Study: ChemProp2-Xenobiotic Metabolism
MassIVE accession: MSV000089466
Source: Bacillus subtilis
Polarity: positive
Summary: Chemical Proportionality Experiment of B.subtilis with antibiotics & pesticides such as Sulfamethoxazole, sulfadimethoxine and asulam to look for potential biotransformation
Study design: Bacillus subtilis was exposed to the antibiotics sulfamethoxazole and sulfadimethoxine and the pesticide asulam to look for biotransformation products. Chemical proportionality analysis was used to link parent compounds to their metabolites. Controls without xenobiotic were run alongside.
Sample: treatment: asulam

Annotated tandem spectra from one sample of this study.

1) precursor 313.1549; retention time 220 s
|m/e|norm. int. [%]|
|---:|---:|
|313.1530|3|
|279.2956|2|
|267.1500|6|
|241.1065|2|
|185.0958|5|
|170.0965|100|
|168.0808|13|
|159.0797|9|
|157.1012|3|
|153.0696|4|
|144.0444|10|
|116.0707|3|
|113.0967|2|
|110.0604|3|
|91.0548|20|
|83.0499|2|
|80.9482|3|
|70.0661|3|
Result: Ion C18H21N2O3+, likely [M+H]+ of C18H20N2O3; structure open. Confidence 0.97.

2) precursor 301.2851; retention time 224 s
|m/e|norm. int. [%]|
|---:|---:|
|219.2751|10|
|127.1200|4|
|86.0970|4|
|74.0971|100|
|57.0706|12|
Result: The ion is C17H37N2O2+. Confidence 0.91.

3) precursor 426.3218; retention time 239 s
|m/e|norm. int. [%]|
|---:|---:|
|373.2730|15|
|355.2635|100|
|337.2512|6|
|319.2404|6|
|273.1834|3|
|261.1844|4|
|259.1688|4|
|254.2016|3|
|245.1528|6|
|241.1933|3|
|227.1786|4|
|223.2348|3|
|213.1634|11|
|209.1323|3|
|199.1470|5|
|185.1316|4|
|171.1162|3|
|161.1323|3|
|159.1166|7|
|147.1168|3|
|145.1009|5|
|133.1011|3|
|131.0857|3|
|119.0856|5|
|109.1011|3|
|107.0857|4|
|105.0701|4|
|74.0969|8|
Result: Main product ions: 355.2635 C24H35O2+, 213.1634 C16H21+, 159.1166 C12H15+, 145.1009 C11H13+, 119.0856 C9H11+, 105.0701 C8H9+. The ion is C24H44NO5+. Confidence 1.00.

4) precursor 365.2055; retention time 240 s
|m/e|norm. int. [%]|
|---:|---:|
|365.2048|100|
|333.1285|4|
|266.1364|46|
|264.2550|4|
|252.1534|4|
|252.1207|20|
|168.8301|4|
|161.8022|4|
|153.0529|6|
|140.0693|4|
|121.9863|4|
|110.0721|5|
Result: Ion C17H30N2NaO5+, likely [M+Na]+ of C17H30N2O5; structure open. Confidence 0.96.
Possible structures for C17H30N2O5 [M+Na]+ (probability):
CC(C)CC(=O)C(=O)NC(CC(C)C)C(=O)NC(C(=O)O)C(C)C (in silico) (0.10)
CCC(C)C(NC(=O)C(=O)CC(C)C)C(=O)NC(C(=O)O)C(C)C (in silico) (0.06)
other (0.84)

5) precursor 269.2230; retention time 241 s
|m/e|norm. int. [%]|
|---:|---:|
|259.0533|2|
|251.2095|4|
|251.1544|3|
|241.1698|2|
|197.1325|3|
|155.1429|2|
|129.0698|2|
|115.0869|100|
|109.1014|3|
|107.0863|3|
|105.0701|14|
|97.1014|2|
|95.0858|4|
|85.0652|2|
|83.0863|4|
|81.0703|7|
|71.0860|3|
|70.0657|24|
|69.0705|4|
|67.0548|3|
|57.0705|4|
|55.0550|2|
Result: Assigned ions: 115.0869 C5H11N2O+, 105.0701 C8H9+, 81.0703 C6H9+, 70.0657 C4H8N+. Best ion formula, uncertain: C15H29N2O2+. Confidence 0.66.

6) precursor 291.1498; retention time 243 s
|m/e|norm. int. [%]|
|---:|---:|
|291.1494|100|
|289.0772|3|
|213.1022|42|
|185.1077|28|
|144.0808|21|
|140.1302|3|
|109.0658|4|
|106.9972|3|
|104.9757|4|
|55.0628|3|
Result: Fragments: 213.1022 C13H13N2O+, 185.1077 C12H13N2+. Ion C19H19N2O+, likely [M+H]+ of C19H18N2O; structure open. Confidence 0.95.
Possible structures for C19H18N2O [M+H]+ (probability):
Sorazinone B, Cc1nc(Cc2ccccc2)c(=O)[nH]c1Cc1ccccc1 (0.38)
other (0.62)

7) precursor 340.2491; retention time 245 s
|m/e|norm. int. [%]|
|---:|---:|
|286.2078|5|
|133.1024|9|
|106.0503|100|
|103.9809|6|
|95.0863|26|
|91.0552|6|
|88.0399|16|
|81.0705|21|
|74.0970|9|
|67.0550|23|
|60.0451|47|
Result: Ion C19H34NO4+, likely [M+H]+ of C19H33NO4; structure open. Confidence 0.92.

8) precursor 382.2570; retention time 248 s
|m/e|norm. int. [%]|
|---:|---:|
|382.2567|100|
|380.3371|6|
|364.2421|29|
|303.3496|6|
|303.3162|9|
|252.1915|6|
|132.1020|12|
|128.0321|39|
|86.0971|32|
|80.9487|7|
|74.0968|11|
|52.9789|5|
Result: Ion C19H37NNaO5+, likely [M+Na]+ of C19H37NO5; structure open. Another ion of the same compound would help confirm this. Confidence 0.92.
